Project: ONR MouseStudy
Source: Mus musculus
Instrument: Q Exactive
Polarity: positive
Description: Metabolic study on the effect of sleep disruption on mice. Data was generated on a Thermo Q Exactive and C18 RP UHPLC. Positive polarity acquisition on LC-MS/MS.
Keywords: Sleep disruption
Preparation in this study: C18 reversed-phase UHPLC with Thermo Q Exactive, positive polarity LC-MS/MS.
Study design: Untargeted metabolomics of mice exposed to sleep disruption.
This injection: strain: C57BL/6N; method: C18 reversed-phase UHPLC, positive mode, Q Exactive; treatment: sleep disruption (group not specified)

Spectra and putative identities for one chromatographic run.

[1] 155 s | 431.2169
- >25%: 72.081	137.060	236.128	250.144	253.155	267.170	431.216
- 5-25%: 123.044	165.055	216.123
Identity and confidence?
C23H31N2O6+; most likely C23H30N2O6 as [M+H]+. No structure assigned. Class: Phenols. (p = 0.98).
Structure candidates for C23H30N2O6 [M+H]+, most likely first: 0.20 COc1cc(CCC(=O)NCCCCNC(=O)CCc2ccc(O)c(O)c2)ccc1O (in silico); 0.03 COc1ccc(CCC(=O)NCCCCNC(=O)CCc2ccc(O)c(O)c2)cc1O (in silico); 0.77 none of these
Assigned peaks: 72.081 = C4H10N+; 123.044 = C7H7O2+; 137.060 = C8H9O2+; 165.055 = C9H9O3+; 216.123 = C10H18NO4+; 236.128 = C13H18NO3+; 250.144 = C14H20NO3+; 253.155 = C13H21N2O3+; 267.170 = C14H23N2O3+; 431.216 = C23H31N2O6+ precursor

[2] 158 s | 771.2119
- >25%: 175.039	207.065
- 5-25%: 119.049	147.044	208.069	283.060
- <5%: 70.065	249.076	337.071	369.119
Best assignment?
Composition C37H39O18+; not identified further. Class: Flavonoids. (p = 0.99).
Assigned peaks: 119.049 = C8H7O+; 147.044 = C9H7O2+; 175.039 = C10H7O3+; 207.065 = C11H11O4+; 283.060 = C16H11O5+; 337.071 = C19H13O6+

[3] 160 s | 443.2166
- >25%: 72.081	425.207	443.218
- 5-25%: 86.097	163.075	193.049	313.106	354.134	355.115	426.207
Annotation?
Composition C24H31N2O6+; not identified further. (p = 0.95).
Assigned peaks: 72.081 = C4H10N+; 86.097 = C5H12N+; 163.075 = C10H11O2+; 193.049 = C10H9O4+; 313.106 = C18H17O5+; 354.134 = C20H20NO5+ (C4H11NO lost); 425.207 = C24H29N2O5+ (H2O lost); 443.218 = C24H31N2O6+ precursor

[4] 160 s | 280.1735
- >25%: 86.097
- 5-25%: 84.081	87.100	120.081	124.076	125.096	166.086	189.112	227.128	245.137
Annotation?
Composition C12H26NO6+; not identified further. (p = 1.00).
Assigned peaks: 125.096 = C8H13O+; 166.086 = C9H12NO2+; 189.112 = C9H17O4+ (C3H9NO2 lost); 227.128 = C12H19O4+ (2 H2O + NH3 lost); 245.137 = C12H21O5+ (H2O + NH3 lost)

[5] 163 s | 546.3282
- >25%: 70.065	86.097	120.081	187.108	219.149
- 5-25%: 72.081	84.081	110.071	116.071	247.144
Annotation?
Composition C28H44N5O6+; not identified further. (p = 0.91).
Assigned peaks: 70.065 = C4H8N+; 72.081 = C4H10N+; 84.081 = C5H10N+; 86.097 = C5H12N+; 110.071 = C5H8N3+; 116.071 = C5H10NO2+; 120.081 = C8H10N+; 187.108 = C8H15N2O3+; 219.149 = C13H19N2O+; 247.144 = C14H19N2O2+

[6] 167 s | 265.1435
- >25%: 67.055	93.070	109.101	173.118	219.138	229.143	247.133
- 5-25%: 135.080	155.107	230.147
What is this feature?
Precursor ion composition C15H21O4+; no structure assigned.
Assigned peaks: 67.055 = C5H7+; 93.070 = C7H9+; 109.101 = C8H13+; 135.080 = C9H11O+; 155.107 = C9H15O2+; 173.118 = C9H17O3+ (C6H4O lost); 219.138 = C14H19O2+ (CH2O2 lost); 247.133 = C15H19O3+ (H2O lost)

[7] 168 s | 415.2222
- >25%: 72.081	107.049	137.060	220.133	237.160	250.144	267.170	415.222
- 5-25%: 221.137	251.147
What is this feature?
C23H31N2O5+; most likely C23H30N2O5 as [M+H]+. No structure assigned. (p = 1.00).
Structure candidates for C23H30N2O5 [M+H]+, most likely first: 0.21 COc1cc(CCC(=O)NCCCCNC(=O)CCc2ccc(O)cc2)ccc1O (in silico); 0.79 none of these
Assigned peaks: 72.081 = C4H10N+; 107.049 = C7H7O+; 137.060 = C8H9O2+; 220.133 = C13H18NO2+; 237.160 = C13H21N2O2+; 250.144 = C14H20NO3+; 267.170 = C14H23N2O3+; 415.222 = C23H31N2O5+ precursor

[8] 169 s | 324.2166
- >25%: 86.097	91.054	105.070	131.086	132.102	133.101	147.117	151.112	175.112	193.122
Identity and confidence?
[M+H]+ of C18H29NO4: JA-L-Ile, CCC=CCC1C(=O)CCC1CC(=O)NC(C(=O)O)C(C)CC, or an isomer much like it. Class: Carboxylic acids and derivatives. (p = 0.92).
Structure candidates for C18H29NO4 [M+H]+, most likely first: 0.92 JA-L-Ile, CCC=CCC1C(=O)CCC1CC(=O)NC(C(=O)O)C(C)CC; 0.03 CCC=CCC1C(=O)CCC1CC(=O)NC(CC(C)C)C(=O)O; 0.05 none of these
Assigned peaks: 86.097 = C5H12N+; 91.054 = C7H7+; 105.070 = C8H9+; 131.086 = C10H11+; 132.102 = C6H14NO2+; 133.101 = C10H13+; 147.117 = C11H15+; 151.112 = C10H15O+; 175.112 = C12H15O+; 193.122 = C12H17O2+

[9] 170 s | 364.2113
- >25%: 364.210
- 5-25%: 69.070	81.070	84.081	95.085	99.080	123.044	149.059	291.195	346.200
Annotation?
C20H30NO5+; most likely C20H29NO5 as [M+H]+. No structure assigned. (p = 0.76).
Assigned peaks: 69.070 = C5H9+; 81.070 = C6H9+; 84.081 = C5H10N+; 95.085 = C7H11+; 99.080 = C6H11O+; 123.044 = C7H7O2+; 149.059 = C9H9O2+; 291.195 = C18H27O3+ (C2H3NO2 lost); 346.200 = C20H28NO4+ (H2O lost); 364.210 = C20H30NO5+ precursor

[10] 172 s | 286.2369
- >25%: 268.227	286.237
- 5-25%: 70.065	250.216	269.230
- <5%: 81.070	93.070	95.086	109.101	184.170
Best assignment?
C16H32NO3+; most likely C16H31NO3 as [M+H]+. No structure assigned. (p = 0.83).
Structure candidates for C16H31NO3 [M+H]+, most likely first: 0.13 CC1NC(CCCCCCCCCC(=O)O)CCC1O (in silico); 0.87 none of these
Assigned peaks: 70.065 = C4H8N+; 81.070 = C6H9+; 93.070 = C7H9+; 95.086 = C7H11+; 109.101 = C8H13+; 184.170 = C11H22NO+; 250.216 = C16H28NO+ (2 H2O lost); 268.227 = C16H30NO2+ (H2O lost); 286.237 = C16H32NO3+ precursor

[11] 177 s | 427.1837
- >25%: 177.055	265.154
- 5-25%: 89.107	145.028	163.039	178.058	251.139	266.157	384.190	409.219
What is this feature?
C23H27N2O6+; most likely C23H26N2O6 as [M+H]+. No structure assigned. Class: Phenols. (p = 0.97).
Structure candidates for C23H26N2O6 [M+H]+, most likely first: 0.20 COc1cc(C=CC(=O)NCCCCNC(=O)C=Cc2ccc(O)c(O)c2)ccc1O (in silico); 0.80 none of these
Assigned peaks: 89.107 = C4H13N2+; 145.028 = C9H5O2+; 163.039 = C9H7O3+; 177.055 = C10H9O3+; 251.139 = C13H19N2O3+; 265.154 = C14H21N2O3+

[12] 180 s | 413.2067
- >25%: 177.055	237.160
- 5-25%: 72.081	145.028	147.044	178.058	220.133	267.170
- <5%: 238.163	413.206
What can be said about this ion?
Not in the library, but it fragments like Diferuloyl putrescine (COc1cc(C=CC(=O)NCCCCNC(=O)C=Cc2ccc(O)c(OC)c2)ccc1O) offset by -27.9949 = -CO. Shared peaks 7, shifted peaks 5. Likely C23H28N2O5, observed as [M+H]+. The formula is firmer than the structure.
Assigned peaks: 145.028 = C9H5O2+; 177.055 = C10H9O3+; 220.133 = C13H18NO2+; 237.160 = C13H21N2O2+; 413.206 = C23H29N2O5+ precursor

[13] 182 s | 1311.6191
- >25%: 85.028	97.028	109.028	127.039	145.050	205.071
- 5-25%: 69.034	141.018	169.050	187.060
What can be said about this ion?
Composition C61H99O30+; not identified further. (p = 0.92).
Assigned peaks: 69.034 = C4H5O+; 85.028 = C4H5O2+; 97.028 = C5H5O2+; 109.028 = C6H5O2+; 127.039 = C6H7O3+; 141.018 = C6H5O4+; 145.050 = C6H9O4+; 169.050 = C8H9O4+; 187.060 = C8H11O5+; 205.071 = C8H13O6+

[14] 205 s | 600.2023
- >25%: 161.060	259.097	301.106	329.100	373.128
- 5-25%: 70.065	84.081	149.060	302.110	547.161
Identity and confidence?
Composition C30H34NO12+; not identified further. (p = 0.98).
Assigned peaks: 149.060 = C9H9O2+; 161.060 = C10H9O2+; 259.097 = C15H15O4+; 301.106 = C17H17O5+; 329.100 = C18H17O6+; 373.128 = C20H21O7+; 547.161 = C30H27O10+ (2 H2O + NH3 lost)

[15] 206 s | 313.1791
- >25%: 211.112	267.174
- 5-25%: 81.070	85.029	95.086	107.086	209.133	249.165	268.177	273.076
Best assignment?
Composition C20H25O3+; not identified further. (p = 1.00).
Assigned peaks: 81.070 = C6H9+; 85.029 = C4H5O2+; 95.086 = C7H11+; 107.086 = C8H11+; 209.133 = C16H17+; 211.112 = C15H15O+; 249.165 = C19H21+ (CH2O2 + H2O lost); 267.174 = C19H23O+ (CH2O2 lost)

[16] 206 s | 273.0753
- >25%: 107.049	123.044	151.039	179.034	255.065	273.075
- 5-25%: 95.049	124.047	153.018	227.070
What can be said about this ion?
Composition C15H13O5+; not identified further. (p = 1.00).
Assigned peaks: 95.049 = C6H7O+; 107.049 = C7H7O+; 123.044 = C7H7O2+; 151.039 = C8H7O3+; 153.018 = C7H5O4+; 179.034 = C9H7O4+ (C6H6O lost); 227.070 = C14H11O3+ (CH2O2 lost); 255.065 = C15H11O4+ (H2O lost); 273.075 = C15H13O5+ precursor

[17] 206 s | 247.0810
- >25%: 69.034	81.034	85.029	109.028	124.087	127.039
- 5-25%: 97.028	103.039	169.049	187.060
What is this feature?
Composition C10H15O7+; not identified further. (p = 1.00).
Structure candidates, most likely first: 0.09 CC(=O)OC1C2COC(O2)C(OC(C)=O)C1O as [M+H]+; 0.05 cellulose acetate, CC(=O)OCC1OC(O)C(OC(C)=O)C(O)C1O as [M+H-H2O]+; 0.04 CC(=O)OC1C2OCC(O2)C(O)C1OC(C)=O as [M+H]+; 0.04 CC(=O)OCC1OC(O)(COC(C)=O)C(O)C1O as [M+H-H2O]+; 0.78 none of these
Assigned peaks: 69.034 = C4H5O+; 81.034 = C5H5O+; 85.029 = C4H5O2+; 97.028 = C5H5O2+; 103.039 = C4H7O3+; 109.028 = C6H5O2+; 127.039 = C6H7O3+; 169.049 = C8H9O4+ (C2H6O3 lost); 187.060 = C8H11O5+ (C2H4O2 lost)

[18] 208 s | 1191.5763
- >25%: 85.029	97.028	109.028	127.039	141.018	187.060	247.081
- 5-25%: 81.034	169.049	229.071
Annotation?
Composition C57H91O26+; not identified further. Class: Organooxygen compounds. (p = 0.98).
Assigned peaks: 81.034 = C5H5O+; 85.029 = C4H5O2+; 97.028 = C5H5O2+; 109.028 = C6H5O2+; 127.039 = C6H7O3+; 141.018 = C6H5O4+; 169.049 = C8H9O4+; 187.060 = C8H11O5+; 229.071 = C10H13O6+; 247.081 = C10H15O7+

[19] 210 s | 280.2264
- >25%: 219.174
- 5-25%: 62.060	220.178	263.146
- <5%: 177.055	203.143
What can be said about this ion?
C17H30NO2+; most likely C17H29NO2 as [M+H]+. No structure assigned. (p = 0.96).
Structure candidates for C17H29NO2 [M+H]+, most likely first: 0.35 2,6-ditert-butyl-4-[(2-hydroxyethylamino)methyl]phenol, CC(C)(C)c1cc(CNCCO)cc(C(C)(C)C)c1O; 0.65 none of these
Assigned peaks: 62.060 = C2H8NO+; 219.174 = C15H23O+ (C2H7NO lost)

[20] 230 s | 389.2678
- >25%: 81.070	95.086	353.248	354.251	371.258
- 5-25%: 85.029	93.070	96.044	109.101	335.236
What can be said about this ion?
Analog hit: cholic acid | CC(CCC(=O)O)C1CCC2C3C(O)CC4CC(O)CCC4(C)C3CC(O)C12C | [M+H-H2O]+ | delta -2.0157 | -H2. 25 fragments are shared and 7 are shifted. Ion formula C24H37O4+. The scaffold is a hypothesis.
Assigned peaks: 81.070 = C6H9+; 93.070 = C7H9+; 95.086 = C7H11+; 109.101 = C8H13+; 335.236 = C24H31O+ (3 H2O lost); 353.248 = C24H33O2+ (2 H2O lost); 371.258 = C24H35O3+ (H2O lost)

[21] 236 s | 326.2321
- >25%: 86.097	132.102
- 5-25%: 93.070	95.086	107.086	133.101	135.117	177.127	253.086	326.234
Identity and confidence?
Level 3: related to the [M+H]+ ion of JA-L-Ile, CCC=CCC1C(=O)CCC1CC(=O)NC(C(=O)O)C(C)CC, with +H2 (+2.0157 Da). (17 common, 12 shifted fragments) Likely C18H31NO4, observed as [M+H]+. The formula is firmer than the structure.
Assigned peaks: 86.097 = C5H12N+; 93.070 = C7H9+; 95.086 = C7H11+; 107.086 = C8H11+; 132.102 = C6H14NO2+; 133.101 = C10H13+; 135.117 = C10H15+; 177.127 = C12H17O+; 326.234 = C18H32NO4+ precursor

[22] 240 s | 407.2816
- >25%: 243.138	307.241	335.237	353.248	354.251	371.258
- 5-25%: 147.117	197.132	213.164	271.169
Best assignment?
C24H38O5, seen as [M+H]+. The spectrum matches 3-alpha-7-beta-12-keto, CC(CCC(=O)O)C1CCC2C3C(O)CC4CC(O)CCC4(C)C3CC(=O)C12C (MSI level 2). Belongs to Steroids and steroid derivatives.
Assigned peaks: 147.117 = C11H15+; 197.132 = C15H17+; 213.164 = C16H21+; 307.241 = C23H31+; 335.237 = C24H31O+ (H8O4 lost); 353.248 = C24H33O2+ (3 H2O lost); 371.258 = C24H35O3+ (2 H2O lost)

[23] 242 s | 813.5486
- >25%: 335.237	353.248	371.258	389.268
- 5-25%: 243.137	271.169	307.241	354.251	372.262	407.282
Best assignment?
Composition C48H77O10+; not identified further. (p = 1.00).
Assigned peaks: 243.137 = C16H19O2+; 271.169 = C18H23O2+; 307.241 = C23H31+; 335.237 = C24H31O+; 353.248 = C24H33O2+; 371.258 = C24H35O3+; 389.268 = C24H37O4+; 407.282 = C24H39O5+

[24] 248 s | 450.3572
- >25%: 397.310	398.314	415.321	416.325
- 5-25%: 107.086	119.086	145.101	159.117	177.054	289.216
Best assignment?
C27H48NO4+; most likely C27H44O4 as [M+NH4]+. No structure assigned. Class: Steroids and steroid derivatives. (p = 0.96).
Assigned peaks: 107.086 = C8H11+; 119.086 = C9H11+; 145.101 = C11H13+; 159.117 = C12H15+; 177.054 = C10H9O3+; 289.216 = C19H29O2+; 397.310 = C27H41O2+ (2 H2O + NH3 lost); 415.321 = C27H43O3+ (H2O + NH3 lost)

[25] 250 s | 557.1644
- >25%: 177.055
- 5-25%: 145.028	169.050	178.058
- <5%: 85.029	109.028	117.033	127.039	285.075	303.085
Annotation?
Composition C28H29O12+; not identified further. Class: Cinnamic acids and derivatives. (p = 0.91).
Assigned peaks: 145.028 = C9H5O2+; 169.050 = C8H9O4+; 177.055 = C10H9O3+

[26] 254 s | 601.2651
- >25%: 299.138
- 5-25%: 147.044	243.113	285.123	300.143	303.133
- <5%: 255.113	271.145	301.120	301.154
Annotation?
Composition C33H37N4O7+; not identified further. Class: Tetrapyrroles and derivatives. (p = 0.95).
Assigned peaks: 147.044 = C9H7O2+; 243.113 = C14H15N2O2+; 271.145 = C16H19N2O2+; 285.123 = C16H17N2O3+; 299.138 = C17H19N2O3+; 301.154 = C17H21N2O3+; 303.133 = C16H19N2O4+

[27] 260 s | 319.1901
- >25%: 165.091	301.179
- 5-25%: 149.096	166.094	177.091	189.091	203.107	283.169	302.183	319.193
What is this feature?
Composition C19H27O4+; not identified further. (p = 1.00).
Assigned peaks: 149.096 = C10H13O+; 165.091 = C10H13O2+; 177.091 = C11H13O2+; 189.091 = C12H13O2+; 203.107 = C13H15O2+; 283.169 = C19H23O2+ (2 H2O lost); 301.179 = C19H25O3+ (H2O lost); 319.193 = C19H27O4+ precursor

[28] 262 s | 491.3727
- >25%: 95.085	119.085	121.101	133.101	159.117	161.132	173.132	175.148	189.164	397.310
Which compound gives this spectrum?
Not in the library, but it fragments like Protopanaxatriol (CC(C)=CCCC(C)(O)C1CCC2(C)C1C(O)CC1C3(C)CCC(O)C(C)(C)C3C(O)CC12C) offset by +13.9793 = +O -H2. 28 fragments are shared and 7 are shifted. So [M+H]+ of C30H50O5. Treat the relationship as a lead only.
Assigned peaks: 95.085 = C7H11+; 119.085 = C9H11+; 121.101 = C9H13+; 133.101 = C10H13+; 159.117 = C12H15+; 161.132 = C12H17+; 173.132 = C13H17+; 175.148 = C13H19+; 189.164 = C14H21+

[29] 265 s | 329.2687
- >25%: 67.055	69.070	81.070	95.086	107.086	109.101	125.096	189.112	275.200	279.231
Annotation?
Level 3: related to FA 18:1;O2, with +CH2 (+14.0157 Da). (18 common, 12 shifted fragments) Likely C19H36O4, observed as [M+H]+. Treat the relationship as a lead only.
Assigned peaks: 67.055 = C5H7+; 69.070 = C5H9+; 81.070 = C6H9+; 95.086 = C7H11+; 107.086 = C8H11+; 109.101 = C8H13+; 125.096 = C8H13O+; 279.231 = C18H31O2+ (CH6O2 lost)

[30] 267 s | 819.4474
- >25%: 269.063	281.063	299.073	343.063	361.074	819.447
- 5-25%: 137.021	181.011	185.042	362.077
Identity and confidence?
C42H68NaO14+; most likely C42H68O14 as [M+Na]+. No structure assigned. Class: Prenol lipids. (p = 0.98).
Structure candidates for C42H68O14 [M+Na]+, most likely first: 0.47 Soyasaponin III, CC1(C)CC(O)C2(C)CCC3(C)C(=CCC4C5(C)CCC(OC6OC(C(=O)O)C(O)C(O)C6OC6OC(CO)C(O)C(O)C6O)C(C)(CO)C5CCC43C)C2C1; 0.05 CC1(C)CCC2(CO)C(O)CC3(C)C(=CCC4C5(C)CCC(OC6OC(C(=O)O)C(O)C(O)C6OC6OC(CO)C(O)C(O)C6O)C(C)(C)C5CCC43C)C2C1; 0.04 CC1(C)CCC2(C(=O)O)CCC3(C)C(CCC4C5(C)CCCC(C)(OC6OC(C(=O)O)C(O)C(O)C6OC6OC(CO)C(O)C(O)C6O)C5CCC43C)C2(C)C1; 0.44 none of these
Assigned peaks: 137.021 = C5H6NaO3+; 181.011 = C6H6NaO5+; 185.042 = C6H10NaO5+; 269.063 = C10H14NaO7+; 281.063 = C11H14NaO7+; 299.073 = C11H16NaO8+; 819.447 = C42H68NaO14+ precursor
